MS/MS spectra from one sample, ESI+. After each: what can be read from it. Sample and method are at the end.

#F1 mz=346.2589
'55.055','278' [C4H7+] '67.055','854' [C5H7+] '69.071','316' [C5H9+] '79.055','392' [C6H7+] '81.071','727' [C6H9+] '83.086','253' [C6H11+] '91.055','259' [C7H7+] '93.070','379' [C7H9+] '95.086','327' [C7H11+] '97.102','182' [C7H13+] '98.976','212' '105.070','185' [C8H9+] '107.086','435' [C8H11+] '109.102','625' [C8H13+] '119.086','212' [C9H11+] '121.101','169' [C9H13+] '125.096','127' [C8H13O+] '133.101','229' [C10H13+] '147.117','119' [C11H15+] '149.133','128' [C11H17+] '155.107','238' [C9H15O2+] '159.117','152' [C12H15+] '173.117','1000' [C9H17O3+] '189.112','212' [C9H17O4+] '195.138','318' '213.149','189' [C12H21O3+] '275.201','685' [C18H27O2+ loss of H9NO3] '293.211','148' [C18H29O3+ loss of 2 H2O + NH3]
Which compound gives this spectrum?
C18H36NO5+; most likely C18H32O5 as [M+NH4]+. No structure assigned. Class: Fatty Acyls. CE 27.5.

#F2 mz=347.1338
'55.019','116' [C3H3O+] '55.055','1000' [C4H7+] '57.034','116' [C3H5O+] '69.034','321' [C4H5O+] '71.050','77' [C4H7O+] '81.071','82' [C6H9+] '83.086','747' [C6H11+] '85.029','390' [C4H5O2+] '87.008','157' [C3H3O3+] '97.029','332' [C5H5O2+] '99.045','75' [C5H7O2+] '105.019','126' [C3H5O4+] '115.039','568' [C5H7O3+] '123.044','110' [C7H7O2+] '125.024','105' [C6H5O3+] '127.039','97' [C6H7O3+] '133.050','128' [C5H9O4+] '139.039','66' [C7H7O3+] '145.050','66' [C6H9O4+] '151.076','136' [C9H11O2+] '161.045','243' [C6H9O5+] '167.107','84' [C10H15O2+] '185.117','113' [C10H17O3+] '195.029','69' '201.040','72' [C8H9O6+] '219.050','91' [C8H11O7+] '247.045','66' [C9H11O8+] '347.129','116'
Best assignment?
The ion is C15H23O9+. CE 27.5.

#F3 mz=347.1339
'55.019','141' [C3H3O+] '55.055','1000' [C4H7+] '57.035','110' [C3H5O+] '69.034','282' [C4H5O+] '71.050','77' [C4H7O+] '81.034','64' [C5H5O+] '81.071','65' [C6H9+] '83.086','622' [C6H11+] '85.029','414' [C4H5O2+] '85.065','58' [C5H9O+] '87.008','115' [C3H3O3+] '97.029','362' [C5H5O2+] '105.019','113' [C3H5O4+] '109.066','65' [C7H9O+] '115.039','567' [C5H7O3+] '123.044','99' [C7H7O2+] '125.024','68' [C6H5O3+] '127.039','84' [C6H7O3+] '133.050','74' [C5H9O4+] '137.060','70' [C8H9O2+] '139.039','70' [C7H7O3+] '151.076','127' [C9H11O2+] '161.045','187' [C6H9O5+] '167.107','77' [C10H15O2+] '185.118','101' [C10H17O3+] '195.029','75' '219.051','91' [C8H11O7+] '347.131','126' [C15H23O9+ (precursor)]
Which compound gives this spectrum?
The ion is C15H23O9+. CE 27.5.

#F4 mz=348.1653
'91.055','38' '107.050','42' [C7H7O+] '151.076','1000' [C9H11O2+]
Annotation?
C15H26NO8+; most likely C15H22O8 as [M+NH4]+. No structure assigned. CE 27.5.
Candidates for C15H22O8 [M+NH4]+, with the chance of each: 0.19 3,4-Dimethoxybenzyl beta-glucopyranoside, COc1ccc(COC2OC(CO)C(O)C(O)C2O)cc1OC; 0.81 other

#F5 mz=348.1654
'61.029','20' '69.034','48' '81.034','25' [C5H5O+] '85.029','219' [C4H5O2+] '91.055','103' [C7H7+] '95.050','21' '97.029','54' '119.050','102' [C8H7O+] '127.039','25' '145.050','47' [C6H9O4+] '151.076','1000' [C9H11O2+] '169.086','119' [C9H13O3+]
Which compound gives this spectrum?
Formula C15H22O8, ion [M+NH4]+. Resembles Homovanillyl alcohol 4-O-glucoside (COc1cc(CCO)ccc1OC1OC(CO)C(O)C(O)C1O) but not peak for peak; possibly an isomer. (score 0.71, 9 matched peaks). CE 27.5.

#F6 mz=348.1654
'61.029','20' '69.034','48' '81.034','25' [C5H5O+] '85.029','219' [C4H5O2+] '91.055','103' [C7H7+] '95.050','21' '97.029','54' '119.050','102' [C8H7O+] '127.039','25' '145.050','47' [C6H9O4+] '151.076','1000' [C9H11O2+] '169.086','119' [C9H13O3+]
Identity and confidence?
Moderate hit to Homovanillyl alcohol 4-O-glucoside, COc1cc(CCO)ccc1OC1OC(CO)C(O)C(O)C1O; C15H22O8 as [M+NH4]+. The formula is firmer than the structure. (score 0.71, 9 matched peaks). CE 27.5.

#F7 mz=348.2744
'55.055','37' '56.050','36' '60.045','1000' [C2H6NO+] '67.055','153' [C5H7+] '69.071','34' '79.055','108' [C6H7+] '81.071','191' [C6H9+] '85.029','60' [C4H5O2+] '91.055','96' [C7H7+] '93.071','171' [C7H9+] '95.086','105' [C7H11+] '97.066','35' '105.070','55' [C8H9+] '107.086','165' [C8H11+] '109.065','54' [C7H9O+] '109.102','149' [C8H13+] '111.081','37' '119.086','40' [C9H11+] '121.101','107' [C9H13+] '123.117','91' [C9H15+] '131.086','34' '133.101','75' [C10H13+] '151.112','203' [C10H15O+] '169.123','249' [C10H17O2+] '294.244','70' [C18H32NO2+ loss of 3 H2O] '312.253','100' [C18H34NO3+ loss of 2 H2O] '330.264','386' [C18H36NO4+ loss of H2O] '348.275','836' [C18H38NO5+ (precursor)]
What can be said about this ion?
C18H38NO5+; most likely C18H37NO5 as [M+H]+. No structure assigned. CE 27.5.

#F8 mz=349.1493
'53.039','49' [C4H5+] '55.055','101' [C4H7+] '57.034','73' [C3H5O+] '61.029','38' '69.034','393' [C4H5O+] '71.050','50' [C4H7O+] '73.066','238' [C4H9O+] '81.034','150' [C5H5O+] '81.071','44' [C6H9+] '85.029','1000' [C4H5O2+] '87.045','109' [C4H7O2+] '91.055','33' '95.086','48' [C7H11+] '97.029','147' [C5H5O2+] '97.065','36' '99.045','108' [C5H7O2+] '101.060','131' [C5H9O2+] '107.086','38' '109.029','164' [C6H5O2+] '115.039','233' [C5H7O3+] '127.039','735' [C6H7O3+] '145.050','190' [C6H9O4+] '157.086','40' [C8H13O3+] '169.122','32' '199.097','48' [C10H15O4+] '241.070','47' '259.081','96' [C11H15O7+ loss of C4H10O2] '331.136','84'
Identity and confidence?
The ion is C15H25O9+. CE 27.5.

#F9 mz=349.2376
'55.055','260' [C4H7+] '57.034','256' [C3H5O+] '67.055','771' [C5H7+] '69.071','667' [C5H9+] '79.055','678' [C6H7+] '81.034','396' [C5H5O+] '81.071','929' [C6H9+] '91.055','704' [C7H7+] '93.071','635' [C7H9+] '95.013','234' [C5H3O2+] '95.050','191' [C6H7O+] '95.086','543' [C7H11+] '97.066','253' [C6H9O+] '105.070','1000' [C8H9+] '107.050','343' [C7H7O+] '107.086','345' [C8H11+] '117.070','280' [C9H9+] '119.086','545' [C9H11+] '121.102','195' [C9H13+] '131.086','386' [C10H11+] '133.101','655' [C10H13+] '145.101','294' [C11H13+] '147.117','290' [C11H15+] '159.117','273' [C12H15+] '179.143','244' [C12H19O+] '275.201','935' [C18H27O2+ loss of C3H6O2] '285.102','234' '349.237','766' [C21H33O4+ (precursor)]
Which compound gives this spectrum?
The ion is C21H33O4+. CE 27.5.
Candidates for C21H34O5 [M+H-H2O]+, with the chance of each: 0.38 CCC=CCC1C(=O)C=CC1CCCCCCCC(=O)OCC(O)CO; 0.62 other

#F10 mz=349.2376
'55.055','390' [C4H7+] '57.034','305' [C3H5O+] '67.055','848' [C5H7+] '69.071','505' [C5H9+] '79.055','803' [C6H7+] '81.034','199' [C5H5O+] '81.071','935' [C6H9+] '83.050','181' [C5H7O+] '83.086','167' [C6H11+] '91.055','872' [C7H7+] '93.071','731' [C7H9+] '95.086','561' [C7H11+] '97.065','174' [C6H9O+] '105.070','962' [C8H9+] '107.050','233' [C7H7O+] '107.086','483' [C8H11+] '109.102','251' [C8H13+] '117.070','299' [C9H9+] '119.086','656' [C9H11+] '121.102','218' [C9H13+] '131.086','360' [C10H11+] '133.101','677' [C10H13+] '145.101','325' [C11H13+] '147.117','314' [C11H15+] '149.096','212' [C10H13O+] '159.117','312' [C12H15+] '275.201','961' [C18H27O2+ loss of C3H6O2] '349.238','1000' [C21H33O4+ (precursor)]
Annotation?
The ion is C21H33O4+. CE 27.5.
Candidates for C21H34O5 [M+H-H2O]+, with the chance of each: 0.38 CCC=CCC1C(=O)C=CC1CCCCCCCC(=O)OCC(O)CO; 0.62 other

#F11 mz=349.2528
'67.055','329' [C5H7+] '69.071','290' [C5H9+] '79.055','357' [C6H7+] '81.071','675' [C6H9+] '91.055','519' [C7H7+] '93.071','763' [C7H9+] '95.050','293' [C6H7O+] '95.086','386' [C7H11+] '105.070','1000' [C8H9+] '107.086','637' [C8H11+] '109.101','335' [C8H13+] '117.071','217' [C9H9+] '119.086','851' [C9H11+] '121.102','894' [C9H13+] '131.086','553' [C10H11+] '133.101','486' [C10H13+] '135.117','213' [C10H15+] '143.086','301' [C11H11+] '145.101','580' [C11H13+] '147.117','245' [C11H15+] '157.101','383' [C12H13+] '159.117','280' [C12H15+] '161.096','207' [C11H13O+] '171.117','196' [C13H15+] '173.132','256' [C13H17+] '187.149','227' [C14H19+] '209.133','205' [C16H17+] '349.250','424' [C25H33O+ (precursor)]
Best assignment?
The ion is C25H33O+. CE 27.5.
Candidates, with the chance of each: 0.09 CC(C=O)=CC=CC=C(C)C=CC=C(C)C=CC1C(C)=CC(O)CC1(C)C as [M+H-H2O]+; 0.04 CC(C=O)=CC=CC=C(C)C=CC=C(C)C=CC1C(C)=CC=CC1(C)C as [M+H]+ (in silico); 0.03 CC(C)=CC=CC(C)=CC=CC(C)=CC=CC=C(C)C=CC=C(C)C=O as [M+H]+ (in silico); 0.84 other

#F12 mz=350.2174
'55.055','22' '57.071','20' '67.055','20' '69.034','42' [C4H5O+] '69.071','97' [C5H9+] '70.909','20' '73.029','20' '79.055','56' [C6H7+] '81.034','24' '81.071','59' [C6H9+] '83.086','35' '85.029','135' [C4H5O2+] '91.055','21' '93.070','258' [C7H9+] '95.086','169' [C7H11+] '97.029','36' '97.065','325' [C6H9O+] '107.086','336' [C8H11+] '109.029','21' '109.102','115' [C8H13+] '127.039','37' '135.117','611' [C10H15+] '145.050','29' '153.128','1000' [C10H17O+] '171.138','779' [C10H19O2+]
Which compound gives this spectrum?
C16H32NO7+; most likely C16H28O7 as [M+NH4]+. No structure assigned. CE 27.5.

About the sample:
Source given for the study: Biancaea decapetala
MS platform: Q Exactive
Data set: Reference metabolome of Biancaea decapetala, several tissues, redundant spectra removed
